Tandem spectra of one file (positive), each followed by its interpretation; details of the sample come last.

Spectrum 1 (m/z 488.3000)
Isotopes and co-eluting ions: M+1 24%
74.096 (100, C4H12N+), 327.254 (5, C19H35O4+), 57.070 (4), 228.185 (3)
Interpretation: The ion is best explained as C28H42NO6+. Eluted at 107 s. Collision energy 40.

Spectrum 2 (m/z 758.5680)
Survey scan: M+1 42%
184.073 (100, C5H15NO4P+), 86.096 (24, C5H12N+), 125.000 (19, C2H6O4P+), 758.568 (7, precursor), 60.081 (4), 98.984 (2), 71.073 (2)
Interpretation: [M+H]+ of PC 34:2, C42H80NO8P (rule-based lipid annotation). Sum composition; the individual chains are not resolved. Eluted at 107 s. Collision energy 40.

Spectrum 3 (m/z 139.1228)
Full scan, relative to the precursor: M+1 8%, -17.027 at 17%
139.123 (100, precursor), 111.091 (8, C6H11N2+ (C2H4 lost)), 98.096 (7, C6H12N+ (C2H3N lost)), 70.065 (2, C4H8N+ (C4H7N lost)), 81.070 (1, C6H9+ (C2H6N2 lost)), 110.083 (1), 84.081 (1, C5H10N+ (C3H5N lost)), 122.097 (1, C8H12N+ (NH3 lost)), 124.098 (1)
Interpretation: The ion is C8H15N2+. Estimated probability 1.00. Eluted at 108 s. Collision energy 40.

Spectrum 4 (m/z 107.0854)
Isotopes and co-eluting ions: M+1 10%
91.054 (100, C7H7+ (CH4 lost)), 107.085 (91, precursor), 105.070 (33), 79.054 (25, C6H7+ (C2H4 lost)), 65.038 (4), 95.049 (3), 92.062 (2)
Interpretation: The ion is C8H11+. Estimated probability 1.00. Eluted at 108 s. Collision energy 40.

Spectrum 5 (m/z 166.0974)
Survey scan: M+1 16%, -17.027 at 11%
124.087 (100, C6H10N3+ (C2H2O lost)), 166.098 (31, precursor), 84.081 (9, C5H10N+ (C3H2N2O lost)), 125.071 (6, C6H9N2O+ (C2H3N lost)), 120.081 (4), 149.071 (3), 123.079 (3), 83.060 (2), 148.041 (2), 73.064 (2)
Interpretation: Likely formula C8H11N3O ([M+H]+, ion C8H12N3O+). Estimated probability 0.84. Eluted at 108 s. Collision energy 40.

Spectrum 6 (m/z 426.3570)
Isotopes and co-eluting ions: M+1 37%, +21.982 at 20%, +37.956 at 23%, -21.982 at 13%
85.028 (100, C4H5O2+), 426.357 (90, precursor), 60.081 (10, C3H10N+), 229.206 (6), 144.102 (4), 57.034 (3), 304.299 (2), 69.070 (2)
Interpretation: The ion is C25H48NO4+. Likely class: Fatty Acyls. Estimated probability 1.00. Eluted at 109 s. Collision energy 40.

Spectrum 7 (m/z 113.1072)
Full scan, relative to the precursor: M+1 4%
96.081 (100, C6H10N+ (NH3 lost)), 70.065 (73, C4H8N+ (C2H5N lost)), 113.107 (58, precursor), 79.054 (5), 67.054 (4), 81.057 (3), 94.065 (3), 58.953 (3)
Interpretation: The ion is C6H13N2+. Estimated probability 1.00. Eluted at 109 s. Collision energy 40.

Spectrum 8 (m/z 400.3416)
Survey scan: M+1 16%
85.028 (100, C4H5O2+), 400.341 (72, precursor), 60.081 (9, C3H10N+), 341.268 (4, C20H37O4+ (C3H9N lost)), 144.102 (3), 57.034 (2)
Interpretation: The ion is C23H46NO4+. Likely class: Fatty Acyls. Estimated probability 1.00. Eluted at 110 s. Collision energy 40.

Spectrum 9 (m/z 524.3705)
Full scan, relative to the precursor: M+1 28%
184.073 (100, C5H15NO4P+), 104.107 (74, C5H14NO+), 524.370 (63, precursor), 86.096 (36, C5H12N+), 125.000 (27, C2H6O4P+), 506.361 (11, C26H53NO6P+ (H2O lost)), 60.081 (10, C3H10N+), 304.298 (6), 113.059 (4, C6H9O2+), 71.073 (4), 506.210 (3), 98.984 (2), 184.046 (2)
Interpretation: LPC 18:0, C26H54NO7P, [M+H]+; lysophosphatidylcholine by its class-specific fragments. Branching and the place of the chain on the backbone are not determined. Eluted at 111 s. Collision energy 40.

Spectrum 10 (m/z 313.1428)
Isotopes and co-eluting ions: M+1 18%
91.054 (100, C7H7+), 149.023 (40, C8H5O3+), 57.070 (6, C4H9+), 193.134 (6), 95.085 (4), 71.085 (3), 105.044 (3), 85.101 (2), 81.069 (2)
Interpretation: Benzyl butyl phthalate, CCCCOC(=O)c1ccccc1C(=O)OCc1ccccc1 or a close isomer (C19H20O4, [M+H]+). Estimated probability 0.93. Eluted at 113 s. Collision energy 40.
Structure candidates for C19H20O4 [M+H]+, most likely first: Benzyl butyl phthalate, CCCCOC(=O)c1ccccc1C(=O)OCc1ccccc1 93% | something else 7%

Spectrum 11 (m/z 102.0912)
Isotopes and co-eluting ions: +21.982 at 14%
102.091 (100, precursor), 84.081 (27, C5H10N+ (H2O lost)), 74.060 (12, C3H8NO+ (C2H4 lost)), 58.065 (10, C3H8N+ (C2H4O lost)), 74.096 (5, C4H12N+ (CO lost)), 56.050 (3, C3H6N+ (C2H6O lost)), 60.081 (3, C3H10N+ (C2H2O lost))
Interpretation: The ion is C5H12NO+. Estimated probability 1.00. Eluted at 114 s. Collision energy 40.

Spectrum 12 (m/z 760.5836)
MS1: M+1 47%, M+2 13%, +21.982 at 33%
184.073 (100, C5H15NO4P+), 86.096 (21, C5H12N+), 125.000 (17, C2H6O4P+), 760.584 (9, precursor), 60.081 (4), 98.984 (2), 71.073 (2)
Interpretation: [M+H]+ of PC 34:1, C42H82NO8P (rule-based lipid annotation). Eluted at 115 s. Collision energy 40.

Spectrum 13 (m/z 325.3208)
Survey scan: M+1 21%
284.294 (100, C18H38NO+ (C2H3N lost)), 88.076 (7, C4H10NO+), 57.070 (4, C4H9+), 102.091 (4)
Interpretation: Best ion formula, uncertain: C20H41N2O+. Estimated probability 0.64. Eluted at 115 s. Collision energy 40.

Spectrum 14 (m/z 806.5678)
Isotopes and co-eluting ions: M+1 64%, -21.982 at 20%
184.073 (100, C5H15NO4P+), 86.096 (24, C5H12N+), 125.000 (18, C2H6O4P+), 806.568 (7, precursor), 60.081 (4), 71.073 (2), 98.984 (2)
Interpretation: Fragments are those of a phosphatidylcholine. Mass fits PC 38:6, C46H80NO8P, as [M+H]+. Eluted at 115 s. Collision energy 40.

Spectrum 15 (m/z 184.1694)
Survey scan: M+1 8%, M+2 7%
102.091 (100, C5H12NO+ (C6H10 lost)), 184.168 (22, precursor), 84.081 (7, C5H10N+), 86.096 (5, C5H12N+ (C6H10O lost)), 125.000 (4), 98.096 (2)
Interpretation: Likely formula C11H21NO ([M+H]+, ion C11H22NO+). Estimated probability 0.85. Eluted at 115 s. Collision energy 40.

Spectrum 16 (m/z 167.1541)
167.154 (100, precursor), 125.107 (34, C7H13N2+ (C3H6 lost)), 122.096 (9, C8H12N+ (C2H7N lost)), 139.123 (8, C8H15N2+ (C2H4 lost)), 138.115 (7), 124.112 (7, C8H14N+ (C2H5N lost)), 150.055 (6), 152.131 (5), 107.085 (5, C8H11+ (C2H8N2 lost)), 149.023 (5), 123.091 (5, C7H11N2+ (C3H8 lost)), 70.065 (4, C4H8N+ (C6H11N lost)), 121.101 (4, C9H13+ (CH6N2 lost)), 149.071 (4), 149.045 (4), 149.096 (3), 151.024 (3), 109.065 (3), 93.070 (3, C7H9+ (C3H10N2 lost)), 94.065 (2, C6H8N+ (C4H11N lost)), 110.096 (2, C7H12N+ (C3H7N lost)), 126.127 (2, C8H16N+ (C2H3N lost))
Interpretation: The ion is C10H19N2+. Estimated probability 1.00. Eluted at 115 s. Collision energy 40.

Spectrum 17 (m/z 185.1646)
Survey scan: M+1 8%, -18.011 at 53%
141.138 (100, C8H17N2+ (C2H4O lost)), 185.164 (25, precursor), 97.076 (17, C5H9N2+ (C5H12O lost)), 112.099 (15), 72.081 (12, C4H10N+), 114.091 (12, C6H12NO+ (C4H9N lost)), 70.065 (10, C4H8N+), 103.095 (9), 125.107 (9, C7H13N2+ (C3H8O lost)), 102.091 (9, C5H12NO+ (C5H9N lost)), 98.096 (7, C6H12N+ (C4H9NO lost)), 96.081 (5, C6H10N+ (C4H11NO lost)), 168.138 (4), 124.112 (3), 168.102 (3), 108.081 (3), 140.130 (2), 111.092 (2), 142.122 (2)
Interpretation: The ion is C10H21N2O+. Estimated probability 0.99. Eluted at 116 s. Collision energy 40.

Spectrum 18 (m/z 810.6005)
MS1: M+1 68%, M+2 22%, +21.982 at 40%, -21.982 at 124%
184.073 (100, C5H15NO4P+), 86.096 (22, C5H12N+), 125.000 (17, C2H6O4P+), 810.599 (9, precursor), 60.081 (3), 98.984 (2)
Interpretation: PC 38:4, C46H84NO8P, [M+H]+; phosphatidylcholine by its class-specific fragments. Eluted at 116 s. Collision energy 40.

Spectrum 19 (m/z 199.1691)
69.070 (100, C5H9+), 98.984 (92), 111.117 (75, C8H15+ (C4H8O2 lost)), 182.029 (64), 83.049 (29, C5H7O+), 71.049 (27, C4H7O+), 55.054 (21, C4H7+), 116.962 (21), 181.025 (21), 134.972 (17), 181.138 (9), 83.085 (8, C6H11+), 75.935 (8), 141.107 (8), 151.015 (7), 158.154 (7), 101.060 (6, C5H9O2+ (C7H14 lost)), 123.117 (5, C9H15+ (C3H8O2 lost)), 115.954 (5), 74.096 (5), 199.167 (4, precursor), 81.070 (4, C6H9+)
Interpretation: The ion is C12H23O2+. This ion alone may not settle the call. Estimated probability 0.97. Eluted at 116 s. Collision energy 40.

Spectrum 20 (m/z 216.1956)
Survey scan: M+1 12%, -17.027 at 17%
216.196 (100, precursor), 116.107 (54, C6H14NO+), 76.076 (21, C3H10NO+), 85.065 (6, C5H9O+), 84.080 (5, C5H10N+), 57.070 (3, C4H9+), 123.117 (2, C9H15+ (C3H11NO2 lost)), 81.070 (2, C6H9+)
Interpretation: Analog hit: 4-Hydroxy-1-(2-hydroxyethyl)-2,2,6,6-tetramethylpiperidine | CC1(C)CC(O)CC(C)(C)N1CCO | [M+H]+ | delta +14.0157 | +CH2. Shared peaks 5, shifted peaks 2. Ion C12H26NO2+, neutral C12H25NO2. Likely change: one more CH2 (methylated form or homolog). The link is tentative. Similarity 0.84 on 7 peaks. Eluted at 117 s. Collision energy 40.

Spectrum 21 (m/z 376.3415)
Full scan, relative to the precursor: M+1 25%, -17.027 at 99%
341.304 (100, C21H41O3+ (H2O + NH3 lost)), 57.070 (34, C4H9+), 267.268 (31, C18H35O+), 71.085 (28, C5H11+), 85.101 (15, C6H13+), 95.086 (15, C7H11+), 228.799 (14), 81.070 (14, C6H9+), 83.085 (11, C6H11+), 109.101 (11, C8H13+), 97.101 (10, C7H13+), 69.070 (7, C5H9+), 304.298 (6), 198.768 (6), 105.047 (5), 123.117 (5, C9H15+), 164.089 (5), 84.111 (4)
Interpretation: [M+NH4]+ of MG 18:0, C21H42O4. Estimated probability 0.91. Eluted at 117 s. Collision energy 40.

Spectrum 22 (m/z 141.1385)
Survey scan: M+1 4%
70.065 (100, C4H8N+ (C4H9N lost)), 141.139 (78, precursor), 98.096 (59, C6H12N+ (C2H5N lost)), 97.076 (57, C5H9N2+ (C3H8 lost)), 72.081 (55, C4H10N+ (C4H7N lost)), 124.112 (37, C8H14N+ (NH3 lost)), 96.080 (36, C6H10N+ (C2H7N lost)), 117.969 (33), 112.099 (20), 58.933 (10), 95.085 (10, C7H11+ (CH6N2 lost)), 123.020 (9), 81.070 (6, C6H9+ (C2H8N2 lost)), 86.096 (6, C5H12N+ (C3H5N lost)), 95.060 (4), 111.092 (4, C6H11N2+ (C2H6 lost)), 139.124 (4), 116.971 (4), 84.081 (4, C5H10N+ (C3H7N lost)), 100.112 (4), 62.018 (3), 92.925 (3)
Interpretation: The ion is C8H17N2+. Estimated probability 1.00. Eluted at 117 s. Collision energy 40.

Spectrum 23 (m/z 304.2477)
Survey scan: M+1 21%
111.117 (100, C8H15+), 69.070 (48, C5H9+), 199.169 (30, C12H23O2+), 91.054 (6, C7H7+), 102.091 (5), 142.015 (4), 78.036 (4), 85.864 (4)
Interpretation: The ion is C16H34NO4+. Likely class: Carboxylic acids and derivatives. Estimated probability 1.00. Eluted at 117 s. Collision energy 40.

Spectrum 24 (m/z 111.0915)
111.091 (100, precursor), 69.070 (16, C5H9+ (CH2N2 lost)), 70.065 (14, C4H8N+ (C2H3N lost)), 55.054 (6, C4H7+ (C2H4N2 lost)), 93.070 (3), 83.049 (2), 83.060 (2, C4H7N2+ (C2H4 lost)), 67.054 (1, C5H7+ (CH4N2 lost)), 55.018 (1), 94.065 (1, C6H8N+ (NH3 lost)), 83.086 (1)
Interpretation: The ion is C6H11N2+. Estimated probability 1.00. Eluted at 117 s. Collision energy 40.

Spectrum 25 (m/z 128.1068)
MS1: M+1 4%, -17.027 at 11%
128.107 (100, precursor), 69.070 (24, C5H9+ (C2H5NO lost)), 60.044 (19, C2H6NO+ (C5H8 lost)), 100.076 (6, C5H10NO+ (C2H4 lost)), 58.065 (5, C3H8N+ (C4H6O lost)), 83.085 (1, C6H11+ (CH3NO lost)), 57.045 (1), 86.096 (1, C5H12N+ (C2H2O lost)), 72.992 (1), 52.964 (1)
Interpretation: The ion is C7H14NO+. Estimated probability 1.00. Eluted at 117 s. Collision energy 40.

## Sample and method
MS platform: Thermo Q Exactive HF-X Orbitrap
Study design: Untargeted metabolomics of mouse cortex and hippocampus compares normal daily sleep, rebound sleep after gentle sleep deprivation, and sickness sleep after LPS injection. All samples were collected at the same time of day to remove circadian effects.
Run type: pooled QC
Method: data-dependent MS/MS, positive mode
Run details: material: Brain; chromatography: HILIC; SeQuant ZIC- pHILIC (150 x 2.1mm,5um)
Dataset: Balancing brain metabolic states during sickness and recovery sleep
